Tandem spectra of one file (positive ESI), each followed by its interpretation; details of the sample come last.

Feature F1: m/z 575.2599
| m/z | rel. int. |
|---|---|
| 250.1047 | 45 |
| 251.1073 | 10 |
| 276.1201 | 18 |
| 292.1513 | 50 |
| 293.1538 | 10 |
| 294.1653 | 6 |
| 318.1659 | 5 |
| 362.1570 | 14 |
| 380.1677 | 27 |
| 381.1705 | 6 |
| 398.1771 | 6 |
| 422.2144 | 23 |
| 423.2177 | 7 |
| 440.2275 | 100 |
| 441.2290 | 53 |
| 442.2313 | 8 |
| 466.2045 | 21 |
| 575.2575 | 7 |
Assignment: Tentative: para-Hydroxyatorvastatin (C33H35FN2O6, [M+H]+), c1ccccc1-c1c(C(=O)Nc2ccc(O)cc2)c(C(C)C)n(CCC(O)CC(O)CC(=O)O)c1-c1ccc(F)cc1, or a close isomer. Ambiguous: ortho-Hydroxyatorvastatin (CC(C)c1c(C(=O)Nc2ccccc2O)c(-c2ccccc2)c(-c2ccc(F)cc2)n1CCC(O)CC(O)CC(=O)O) fits too. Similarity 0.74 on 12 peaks. Eluted at 6.8 min.

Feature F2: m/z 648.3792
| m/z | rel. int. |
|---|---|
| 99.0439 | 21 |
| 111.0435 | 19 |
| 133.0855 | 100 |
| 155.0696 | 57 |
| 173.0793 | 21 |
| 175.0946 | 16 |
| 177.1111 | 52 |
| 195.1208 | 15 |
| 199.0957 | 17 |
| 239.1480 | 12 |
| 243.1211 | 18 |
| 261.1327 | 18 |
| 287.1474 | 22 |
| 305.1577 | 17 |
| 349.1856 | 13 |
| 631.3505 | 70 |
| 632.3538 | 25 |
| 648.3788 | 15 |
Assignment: C28H58NO15+; most likely C28H54O15 as [M+NH4]+. No structure assigned. Estimated probability 0.91. Eluted at 4.0 min.
Fragment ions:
  m/z 648.3788 C28H58NO15+ (precursor)
  m/z 631.3505 C28H55O15+ (loss of NH3)
  m/z 349.1856 C16H29O8+
  m/z 305.1577 C14H25O7+
  m/z 287.1474 C14H23O6+
  m/z 261.1327 C12H21O6+
  m/z 243.1211 C12H19O5+
  m/z 239.1480 C10H23O6+
  m/z 199.0957 C10H15O4+
  m/z 195.1208 C8H19O5+
  m/z 177.1111 C8H17O4+
  m/z 175.0946 C8H15O4+
  m/z 173.0793 C8H13O4+
  m/z 155.0696 C8H11O3+
  m/z 133.0855 C6H13O3+
  m/z 111.0435 C6H7O2+
  m/z 99.0439 C5H7O2+
Structure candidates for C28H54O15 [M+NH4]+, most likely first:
  OCCOCCOCCOCCOCCOCCOC1COC2C(OCCOCCOCCOCCOCCO)COC12 (in silico) 0.08
  O=C(O)CCCCC(=O)OCCOCCOCCOCCOCCOCCOCCOCCOCCOCCOCCO 0.05
  other 0.87

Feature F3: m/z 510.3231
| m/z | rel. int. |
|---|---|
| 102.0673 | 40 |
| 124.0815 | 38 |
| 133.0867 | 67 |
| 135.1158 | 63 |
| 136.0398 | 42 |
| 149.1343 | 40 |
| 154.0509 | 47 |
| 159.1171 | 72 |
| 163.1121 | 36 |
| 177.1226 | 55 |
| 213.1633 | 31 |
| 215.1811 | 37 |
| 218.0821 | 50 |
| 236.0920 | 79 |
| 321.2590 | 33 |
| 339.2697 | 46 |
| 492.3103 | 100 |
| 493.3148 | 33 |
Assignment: Ion formula C31H44NO5+; adduct and structure open. Likely class: Steroids and steroid derivatives. Estimated probability 0.92. Eluted at 6.9 min.
Fragment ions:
  m/z 492.3103 C31H42NO4+ (loss of H2O)
  m/z 339.2697 C24H35O+ (loss of C7H9NO4)
  m/z 236.0920 C12H14NO4+
  m/z 218.0821 C12H12NO3+
  m/z 213.1633 C16H21+
  m/z 163.1121 C11H15O+
  m/z 159.1171 C12H15+
  m/z 136.0398 C7H6NO2+
  m/z 135.1158 C10H15+

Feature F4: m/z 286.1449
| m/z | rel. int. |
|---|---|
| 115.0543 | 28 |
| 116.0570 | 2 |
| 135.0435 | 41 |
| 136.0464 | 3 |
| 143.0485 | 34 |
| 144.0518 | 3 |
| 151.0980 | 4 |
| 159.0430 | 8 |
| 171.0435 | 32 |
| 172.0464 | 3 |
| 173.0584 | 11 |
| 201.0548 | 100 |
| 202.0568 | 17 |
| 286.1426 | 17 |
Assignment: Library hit: Piperine; C17H19NO3; [M+H]+; C1CCCCN1C(=O)C=CC=Cc1ccc2c(c1)OCO2. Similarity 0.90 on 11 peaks. Eluted at 7.6 min.
Fragment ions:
  m/z 286.1426 C17H20NO3+ (precursor)
  m/z 201.0548 C12H9O3+ (piece *C(=O)C=CC=Cc1ccc2c(c1)OCO2)
  m/z 173.0584 C11H9O2+ (piece *C=CC=Cc1ccc2c(c1)OCO2)
  m/z 171.0435 C11H7O2+ (loss of C6H13NO)
  m/z 159.0430 C10H7O2+ (loss of C7H13NO)
  m/z 143.0485 C10H7O+ (loss of C7H13NO2)
  m/z 135.0435 C8H7O2+ (loss of C9H13NO)
  m/z 115.0543 C9H7+ (loss of C8H13NO3)

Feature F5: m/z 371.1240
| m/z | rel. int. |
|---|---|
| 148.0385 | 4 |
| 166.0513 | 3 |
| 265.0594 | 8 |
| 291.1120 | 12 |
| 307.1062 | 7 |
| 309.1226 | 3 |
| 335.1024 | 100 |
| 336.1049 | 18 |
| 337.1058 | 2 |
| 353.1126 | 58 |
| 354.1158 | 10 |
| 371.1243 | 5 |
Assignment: Ion formula C19H19N2O6+; adduct and structure open. Estimated probability 0.95. Eluted at 3.8 min.
Fragment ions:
  m/z 371.1243 C19H19N2O6+ (precursor)
  m/z 353.1126 C19H17N2O5+ (loss of H2O)
  m/z 335.1024 C19H15N2O4+ (loss of 2 H2O)
  m/z 307.1062 C18H15N2O3+ (loss of CH2O2 + H2O)
  m/z 291.1120 C18H15N2O2+ (loss of CH4O4)
  m/z 265.0594 C15H9N2O3+ (loss of C4H10O3)
  m/z 148.0385 C8H6NO2+

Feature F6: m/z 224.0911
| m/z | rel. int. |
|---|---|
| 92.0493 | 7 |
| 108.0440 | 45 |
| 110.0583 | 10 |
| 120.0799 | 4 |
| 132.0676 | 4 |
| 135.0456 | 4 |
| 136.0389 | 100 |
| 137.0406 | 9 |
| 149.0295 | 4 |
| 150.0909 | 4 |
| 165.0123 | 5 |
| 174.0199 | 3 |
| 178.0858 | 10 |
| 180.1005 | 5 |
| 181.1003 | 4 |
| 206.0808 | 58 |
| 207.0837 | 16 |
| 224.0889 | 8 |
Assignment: Level 3: related to the [M+H]+ ion of N-Acetyl Mesalazine, CC(=O)Nc1ccc(O)c(C(=O)O)c1, with +C2H4 (+28.0313 Da). Formula C11H13NO4, [M+H]+. Treat the relationship as a lead only. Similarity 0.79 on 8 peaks. Eluted at 4.0 min.
Fragment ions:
  m/z 224.0889 C11H14NO4+ (precursor)
  m/z 206.0808 C11H12NO3+ (loss of H2O)
  m/z 180.1005 C10H14NO2+ (loss of CO2)
  m/z 178.0858 C10H12NO2+ (loss of CH2O2)
  m/z 136.0389 C7H6NO2+ (loss of C4H8O2)
  m/z 108.0440 C6H6NO+ (loss of C5H8O3)

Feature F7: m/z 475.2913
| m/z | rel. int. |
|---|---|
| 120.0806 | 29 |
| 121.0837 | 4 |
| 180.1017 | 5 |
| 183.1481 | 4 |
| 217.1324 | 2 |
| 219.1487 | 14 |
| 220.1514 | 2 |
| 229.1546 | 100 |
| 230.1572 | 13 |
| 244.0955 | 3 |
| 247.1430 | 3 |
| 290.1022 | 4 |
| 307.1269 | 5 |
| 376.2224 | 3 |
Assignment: C25H39N4O5+; most likely C25H38N4O5 as [M+H]+. No structure assigned. Estimated probability 0.99. Eluted at 4.6 min.
Fragment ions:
  m/z 307.1269 C15H19N2O5+ (loss of C10H20N2)
  m/z 290.1022 C15H16NO5+ (loss of C10H23N3)
  m/z 229.1546 C11H21N2O3+
  m/z 219.1487 C13H19N2O+
  m/z 180.1017 C10H14NO2+
  m/z 120.0806 C8H10N+
Structure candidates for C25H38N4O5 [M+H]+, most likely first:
  CCC(C)C(NC(=O)C1CCCN1C(=O)C(Cc1ccccc1)NC(=O)C(N)C(C)C)C(=O)O (in silico) 0.12
  CC(C)CC(NC(=O)C1CCCN1C(=O)C(Cc1ccccc1)NC(=O)C(N)C(C)C)C(=O)O (in silico) 0.05
  other 0.83

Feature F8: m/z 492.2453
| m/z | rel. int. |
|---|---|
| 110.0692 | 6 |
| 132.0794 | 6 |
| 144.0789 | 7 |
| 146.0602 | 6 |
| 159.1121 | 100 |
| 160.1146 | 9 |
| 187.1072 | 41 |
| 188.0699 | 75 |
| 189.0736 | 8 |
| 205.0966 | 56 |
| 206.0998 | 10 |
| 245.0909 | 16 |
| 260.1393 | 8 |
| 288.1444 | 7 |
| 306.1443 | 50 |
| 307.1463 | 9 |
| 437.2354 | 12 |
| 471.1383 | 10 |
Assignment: C23H34N5O7+; most likely C23H33N5O7 as [M+H]+. No structure assigned. Estimated probability 0.97. Eluted at 3.7 min.
Fragment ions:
  m/z 437.2354 C21H33N4O6+ (loss of C2HNO)
  m/z 245.0909 C13H13N2O3+
  m/z 205.0966 C11H13N2O2+
  m/z 188.0699 C11H10NO2+
  m/z 187.1072 C8H15N2O3+
  m/z 159.1121 C7H15N2O2+
  m/z 146.0602 C9H8NO+
  m/z 144.0789 C10H10N+
  m/z 132.0794 C9H10N+
  m/z 110.0692 C5H8N3+
Structure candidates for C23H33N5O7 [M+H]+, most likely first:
  CC(C)C(NC(=O)C(N)CO)C(=O)NC(C(=O)NC(Cc1c[nH]c2ccccc12)C(=O)O)C(C)O (in silico) 0.21
  other 0.79

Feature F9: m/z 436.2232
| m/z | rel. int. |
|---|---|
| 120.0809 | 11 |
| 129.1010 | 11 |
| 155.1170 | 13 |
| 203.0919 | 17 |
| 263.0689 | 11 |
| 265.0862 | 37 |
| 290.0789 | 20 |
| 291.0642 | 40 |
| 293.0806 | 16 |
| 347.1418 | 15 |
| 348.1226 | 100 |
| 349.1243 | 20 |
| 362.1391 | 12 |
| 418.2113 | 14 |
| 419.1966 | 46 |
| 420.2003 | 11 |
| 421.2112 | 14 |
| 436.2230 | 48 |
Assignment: C25H30N3O4+; most likely C25H29N3O4 as [M+H]+. No structure assigned. Estimated probability 0.96. Eluted at 3.7 min.
Fragment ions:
  m/z 436.2230 C25H30N3O4+ (precursor)
  m/z 419.1966 C25H27N2O4+ (loss of NH3)
  m/z 418.2113 C25H28N3O3+ (loss of H2O)
  m/z 362.1391 C22H20NO4+ (loss of C3H10N2)
  m/z 348.1226 C21H18NO4+ (loss of C4H12N2)
  m/z 293.0806 C18H13O4+ (loss of C7H17N3)
  m/z 291.0642 C18H11O4+ (loss of C7H19N3)
  m/z 290.0789 C18H12NO3+ (loss of C7H18N2O)
  m/z 265.0862 C17H13O3+ (loss of C8H17N3O)
  m/z 263.0689 C17H11O3+ (loss of C8H19N3O)
  m/z 155.1170 C8H15N2O+
  m/z 129.1010 C6H13N2O+
  m/z 120.0809 C8H10N+
Structure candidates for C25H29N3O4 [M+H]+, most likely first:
  Cadabicine, O=C1C=Cc2ccc(O)c(c2)Oc2ccc(cc2)C=CC(=O)NCCCNCCCCN1 0.28
  O=C1C=Cc2ccc(cc2)Oc2cc(ccc2O)C=CC(=O)NCCCNCCCCN1 (in silico) 0.08
  other 0.64

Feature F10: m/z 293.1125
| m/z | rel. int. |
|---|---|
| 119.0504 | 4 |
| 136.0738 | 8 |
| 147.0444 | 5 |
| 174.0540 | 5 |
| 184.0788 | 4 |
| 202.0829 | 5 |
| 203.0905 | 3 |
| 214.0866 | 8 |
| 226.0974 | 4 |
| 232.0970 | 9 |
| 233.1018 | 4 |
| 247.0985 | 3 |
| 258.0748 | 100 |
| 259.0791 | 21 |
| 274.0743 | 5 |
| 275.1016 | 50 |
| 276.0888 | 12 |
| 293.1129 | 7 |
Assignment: Ion formula C14H17N2O5+; adduct and structure open. Estimated probability 1.00. Eluted at 3.2 min.
Fragment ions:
  m/z 293.1129 C14H17N2O5+ (precursor)
  m/z 275.1016 C14H15N2O4+ (loss of H2O)
  m/z 258.0748 C14H12NO4+ (loss of H2O + NH3)
  m/z 232.0970 C13H14NO3+ (loss of CH3NO2)
  m/z 214.0866 C13H12NO2+ (loss of CH5NO3)
  m/z 174.0540 C10H8NO2+ (loss of C4H9NO3)
  m/z 147.0444 C9H7O2+ (loss of C5H10N2O3)
  m/z 136.0738 C8H10NO+ (loss of C6H7NO4)

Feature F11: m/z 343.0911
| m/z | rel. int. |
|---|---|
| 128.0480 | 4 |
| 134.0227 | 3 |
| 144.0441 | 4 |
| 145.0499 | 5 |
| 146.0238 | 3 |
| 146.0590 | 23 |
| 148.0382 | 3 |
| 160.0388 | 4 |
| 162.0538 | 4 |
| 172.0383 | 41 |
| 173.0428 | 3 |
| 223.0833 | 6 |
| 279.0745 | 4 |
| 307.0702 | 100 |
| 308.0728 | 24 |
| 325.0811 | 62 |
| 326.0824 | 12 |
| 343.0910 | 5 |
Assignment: C17H15N2O6+; most likely C17H14N2O6 as [M+H]+. No structure assigned. Estimated probability 0.93. Eluted at 4.1 min.
Fragment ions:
  m/z 343.0910 C17H15N2O6+ (precursor)
  m/z 325.0811 C17H13N2O5+ (loss of H2O)
  m/z 307.0702 C17H11N2O4+ (loss of 2 H2O)
  m/z 172.0383 C10H6NO2+ (loss of C7H9NO4)
  m/z 162.0538 C9H8NO2+ (loss of C8H7NO4)
  m/z 146.0590 C9H8NO+ (loss of C8H7NO5)
  m/z 145.0499 C6H9O4+ (loss of C11H6N2O2)
  m/z 128.0480 C9H6N+

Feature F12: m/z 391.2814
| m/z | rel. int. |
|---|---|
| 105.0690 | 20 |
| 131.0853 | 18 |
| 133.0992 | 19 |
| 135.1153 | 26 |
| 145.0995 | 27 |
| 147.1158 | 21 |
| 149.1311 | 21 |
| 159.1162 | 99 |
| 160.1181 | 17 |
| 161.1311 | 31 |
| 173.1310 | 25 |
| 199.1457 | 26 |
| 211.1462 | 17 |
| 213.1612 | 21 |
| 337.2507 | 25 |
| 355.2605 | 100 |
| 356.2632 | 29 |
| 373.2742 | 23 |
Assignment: [M+H-H2O]+ of C24H40O5: cholic acid, CC(CCC(=O)O)C1CCC2C3C(O)CC4CC(O)CCC4(C)C3CC(O)C12C, or an isomer much like it. Estimated probability 0.94. Eluted at 7.6 min.
Fragment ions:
  m/z 373.2742 C24H37O3+ (loss of H2O)
  m/z 355.2605 C24H35O2+ (loss of 2 H2O)
  m/z 337.2507 C24H33O+ (loss of 3 H2O)
  m/z 213.1612 C16H21+ (loss of C8H18O4)
  m/z 211.1462 C16H19+ (loss of C8H20O4)
  m/z 199.1457 C15H19+ (loss of C9H20O4)
  m/z 173.1310 C13H17+
  m/z 161.1311 C12H17+
  m/z 159.1162 C12H15+
  m/z 149.1311 C11H17+
  m/z 147.1158 C11H15+
  m/z 145.0995 C11H13+
  m/z 135.1153 C10H15+
  m/z 133.0992 C10H13+
  m/z 131.0853 C10H11+
  m/z 105.0690 C8H9+
Structure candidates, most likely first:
  3alpha,12alpha-Dihydroxy-5beta-chol-8-en-24-oic Acid, CC(CCC(=O)O)C1CCC2C3=C(CC(O)C21C)C1(C)CCC(O)CC1CC3 as [M+H]+ 0.16
  cholic acid, CC(CCC(=O)O)C1CCC2C3C(O)CC4CC(O)CCC4(C)C3CC(O)C12C as [M+H-H2O]+ 0.10
  avicholic acid, CC(CCC(=O)O)C1C(O)CC2C3C(O)CC4CC(O)CCC4(C)C3CCC21C as [M+H-H2O]+ 0.03
  other 0.71

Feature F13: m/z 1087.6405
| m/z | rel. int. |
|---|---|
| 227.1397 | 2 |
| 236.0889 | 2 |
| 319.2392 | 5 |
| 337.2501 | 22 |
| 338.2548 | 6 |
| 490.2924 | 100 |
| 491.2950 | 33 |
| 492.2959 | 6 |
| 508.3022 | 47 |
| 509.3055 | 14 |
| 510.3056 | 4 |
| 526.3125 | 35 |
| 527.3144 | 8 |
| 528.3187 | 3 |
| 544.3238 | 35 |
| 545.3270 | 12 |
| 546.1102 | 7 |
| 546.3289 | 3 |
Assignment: Ion formula C62H91N2O14+; adduct and structure open. Likely class: Steroids and steroid derivatives. Estimated probability 0.92. Eluted at 7.5 min.
Fragment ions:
  m/z 490.2924 C31H40NO4+

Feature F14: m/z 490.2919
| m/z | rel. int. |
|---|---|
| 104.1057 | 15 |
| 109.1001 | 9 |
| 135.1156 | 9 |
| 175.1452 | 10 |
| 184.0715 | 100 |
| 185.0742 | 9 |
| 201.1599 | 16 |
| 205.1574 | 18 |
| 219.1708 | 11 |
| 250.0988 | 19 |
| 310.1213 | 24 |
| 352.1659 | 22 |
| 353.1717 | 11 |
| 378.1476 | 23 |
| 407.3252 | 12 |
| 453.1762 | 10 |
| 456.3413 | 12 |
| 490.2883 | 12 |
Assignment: Level 3: LPC 16:3 | C24H44NO7P | [M+H]+. Double-bond position and branching are not determined. Eluted at 7.5 min.
Fragment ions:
  m/z 490.2883 C24H45NO7P+ (precursor)
  m/z 219.1708 C15H23O+
  m/z 205.1574 C14H21O+
  m/z 184.0715 C5H15NO4P+
  m/z 135.1156 C10H15+
  m/z 109.1001 C8H13+
  m/z 104.1057 C5H14NO+

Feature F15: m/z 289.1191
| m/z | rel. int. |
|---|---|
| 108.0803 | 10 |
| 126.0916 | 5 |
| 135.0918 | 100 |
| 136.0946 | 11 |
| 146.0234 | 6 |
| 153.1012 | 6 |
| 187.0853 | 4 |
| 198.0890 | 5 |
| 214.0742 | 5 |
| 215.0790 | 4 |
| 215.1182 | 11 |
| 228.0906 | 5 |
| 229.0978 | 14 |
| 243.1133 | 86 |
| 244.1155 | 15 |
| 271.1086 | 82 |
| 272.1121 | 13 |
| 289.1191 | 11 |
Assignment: C15H17N2O4+; most likely C15H16N2O4 as [M+H]+. No structure assigned. Likely class: Organooxygen compounds. Estimated probability 0.97. Eluted at 5.7 min.
Fragment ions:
  m/z 289.1191 C15H17N2O4+ (precursor)
  m/z 271.1086 C15H15N2O3+ (loss of H2O)
  m/z 243.1133 C14H15N2O2+ (loss of CH2O2)
  m/z 229.0978 C13H13N2O2+ (loss of C2H4O2)
  m/z 215.1182 C13H15N2O+ (loss of C2H2O3)
  m/z 215.0790 C12H11N2O2+ (loss of C3H6O2)
  m/z 198.0890 C13H12NO+ (loss of C2H5NO3)
  m/z 187.0853 C11H11N2O+ (loss of C4H6O3)
  m/z 153.1012 C8H13N2O+ (loss of C7H4O3)
  m/z 135.0918 C8H11N2+ (loss of C7H6O4)
  m/z 126.0916 C7H12NO+ (loss of C8H5NO3)
  m/z 108.0803 C7H10N+ (loss of C8H7NO4)

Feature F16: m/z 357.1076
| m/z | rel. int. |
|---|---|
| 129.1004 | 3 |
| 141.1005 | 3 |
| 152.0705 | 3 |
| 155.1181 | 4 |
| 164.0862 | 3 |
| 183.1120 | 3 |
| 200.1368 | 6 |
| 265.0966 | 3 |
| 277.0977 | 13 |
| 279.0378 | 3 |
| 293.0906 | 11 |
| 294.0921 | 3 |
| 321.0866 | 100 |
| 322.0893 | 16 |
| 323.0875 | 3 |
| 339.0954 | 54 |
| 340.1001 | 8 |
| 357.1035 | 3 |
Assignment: C18H17N2O6+; most likely C18H16N2O6 as [M+H]+. No structure assigned. Estimated probability 0.96. Eluted at 3.2 min.
Fragment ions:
  m/z 357.1035 C18H17N2O6+ (precursor)
  m/z 339.0954 C18H15N2O5+ (loss of H2O)
  m/z 321.0866 C18H13N2O4+ (loss of 2 H2O)
  m/z 293.0906 C17H13N2O3+ (loss of CH2O2 + H2O)
  m/z 277.0977 C17H13N2O2+ (loss of CH4O4)
Structure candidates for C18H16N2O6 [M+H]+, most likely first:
  minocromil, CCCc1c2nc(C(=O)O)cc(NC)c2cc2c(=O)cc(C(=O)O)oc12 0.06
  CC1(C)C=Cc2cc(-c3c(C(=O)O)c(N)[nH]c(=O)c3C(=O)O)ccc2O1 0.03
  CCCCc1cc2c(=O)cc(C(=O)O)[nH]c2c2c(=O)cc(C(=O)O)[nH]c12 0.03
  other 0.88

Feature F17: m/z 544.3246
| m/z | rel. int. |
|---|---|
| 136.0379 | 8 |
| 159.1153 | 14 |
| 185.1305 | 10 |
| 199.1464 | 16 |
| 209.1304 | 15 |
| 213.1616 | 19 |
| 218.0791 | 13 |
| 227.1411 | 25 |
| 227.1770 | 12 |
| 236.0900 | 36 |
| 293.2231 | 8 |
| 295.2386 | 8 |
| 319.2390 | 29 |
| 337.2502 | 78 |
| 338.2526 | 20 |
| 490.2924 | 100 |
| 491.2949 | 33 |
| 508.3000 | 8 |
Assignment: Ion formula C31H46NO7+; adduct and structure open. Likely class: Steroids and steroid derivatives. Estimated probability 0.99. Eluted at 7.5 min.
Fragment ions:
  m/z 508.3000 C31H42NO5+ (loss of 2 H2O)
  m/z 490.2924 C31H40NO4+ (loss of 3 H2O)
  m/z 337.2502 C24H33O+
  m/z 319.2390 C24H31+
  m/z 295.2386 C22H31+
  m/z 293.2231 C22H29+
  m/z 236.0900 C12H14NO4+
  m/z 227.1770 C17H23+
  m/z 227.1411 C16H19O+
  m/z 218.0791 C12H12NO3+
  m/z 213.1616 C16H21+
  m/z 209.1304 C16H17+
  m/z 199.1464 C15H19+
  m/z 185.1305 C14H17+
  m/z 159.1153 C12H15+
  m/z 136.0379 C7H6NO2+

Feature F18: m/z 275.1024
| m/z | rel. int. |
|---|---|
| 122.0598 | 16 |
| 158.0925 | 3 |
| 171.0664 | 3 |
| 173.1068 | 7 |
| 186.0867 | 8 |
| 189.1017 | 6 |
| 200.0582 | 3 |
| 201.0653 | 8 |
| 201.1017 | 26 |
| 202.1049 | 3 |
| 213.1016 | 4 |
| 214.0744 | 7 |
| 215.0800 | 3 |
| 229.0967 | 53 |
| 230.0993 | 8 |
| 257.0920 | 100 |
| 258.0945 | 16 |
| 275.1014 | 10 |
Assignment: C14H15N2O4+; most likely C14H14N2O4 as [M+H]+. No structure assigned. Estimated probability 0.96. Eluted at 5.3 min.
Fragment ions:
  m/z 275.1014 C14H15N2O4+ (precursor)
  m/z 257.0920 C14H13N2O3+ (loss of H2O)
  m/z 229.0967 C13H13N2O2+ (loss of CH2O2)
  m/z 213.1016 C13H13N2O+ (loss of CH2O3)
  m/z 201.1017 C12H13N2O+ (loss of C2H2O3)
  m/z 201.0653 C11H9N2O2+ (loss of C3H6O2)
  m/z 189.1017 C11H13N2O+ (loss of C3H2O3)
  m/z 173.1068 C11H13N2+ (loss of C3H2O4)
  m/z 122.0598 C7H8NO+ (loss of C7H7NO3)

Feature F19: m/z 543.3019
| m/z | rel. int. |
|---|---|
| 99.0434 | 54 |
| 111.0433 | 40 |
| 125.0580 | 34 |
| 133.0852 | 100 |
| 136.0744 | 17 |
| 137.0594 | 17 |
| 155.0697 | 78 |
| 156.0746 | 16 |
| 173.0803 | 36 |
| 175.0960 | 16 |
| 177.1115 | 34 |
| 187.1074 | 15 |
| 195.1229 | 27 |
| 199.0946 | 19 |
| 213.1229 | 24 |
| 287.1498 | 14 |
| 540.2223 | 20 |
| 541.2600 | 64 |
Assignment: C24H47O13+; most likely C24H46O13 as [M+H]+. No structure assigned. Estimated probability 0.92. Eluted at 3.7 min.
Fragment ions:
  m/z 287.1498 C14H23O6+
  m/z 199.0946 C10H15O4+
  m/z 195.1229 C8H19O5+
  m/z 177.1115 C8H17O4+
  m/z 175.0960 C8H15O4+
  m/z 173.0803 C8H13O4+
  m/z 155.0697 C8H11O3+
  m/z 137.0594 C8H9O2+
  m/z 133.0852 C6H13O3+
  m/z 125.0580 C7H9O2+
  m/z 111.0433 C6H7O2+
  m/z 99.0434 C5H7O2+
Structure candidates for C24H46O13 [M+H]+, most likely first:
  O=C(CCCCC(=O)OCCOCCOCCOCCOCCO)OCCOCCOCCOCCO (in silico) 0.15
  O=C(O)CCCCC(=O)OCCOCCOCCOCCOCCOCCOCCOCCOCCO 0.07
  other 0.78

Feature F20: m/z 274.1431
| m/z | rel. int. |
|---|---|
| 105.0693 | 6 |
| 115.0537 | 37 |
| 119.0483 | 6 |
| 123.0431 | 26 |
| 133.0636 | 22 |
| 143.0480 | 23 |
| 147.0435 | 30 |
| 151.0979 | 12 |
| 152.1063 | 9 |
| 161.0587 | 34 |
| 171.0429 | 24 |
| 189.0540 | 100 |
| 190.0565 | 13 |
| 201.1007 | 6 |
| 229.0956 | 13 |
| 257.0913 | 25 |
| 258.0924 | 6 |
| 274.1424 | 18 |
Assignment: Ion formula C16H20NO3+; adduct and structure open. Estimated probability 1.00. Eluted at 5.6 min.
Fragment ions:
  m/z 274.1424 C16H20NO3+ (precursor)
  m/z 189.0540 C11H9O3+ (loss of C5H11N)
  m/z 171.0429 C11H7O2+ (loss of C5H13NO)
  m/z 161.0587 C10H9O2+ (loss of C6H11NO)
  m/z 152.1063 C9H14NO+ (loss of C7H6O2)
  m/z 147.0435 C9H7O2+ (loss of C7H13NO)
  m/z 143.0480 C10H7O+ (loss of C6H13NO2)
  m/z 133.0636 C9H9O+ (loss of C7H11NO2)
  m/z 123.0431 C7H7O2+ (loss of C9H13NO)
  m/z 119.0483 C8H7O+ (loss of C8H13NO2)
  m/z 115.0537 C9H7+ (loss of C7H13NO3)
  m/z 105.0693 C8H9+ (loss of C8H11NO3)

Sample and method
Organisms in the study include: Homo sapiens, Rattus norvegicus
MS platform: maXis
Preparation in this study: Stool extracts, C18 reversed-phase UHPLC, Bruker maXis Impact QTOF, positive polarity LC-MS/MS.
Material: stool
Method: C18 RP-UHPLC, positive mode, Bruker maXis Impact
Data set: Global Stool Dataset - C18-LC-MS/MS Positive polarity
Tags: Stool
Accession: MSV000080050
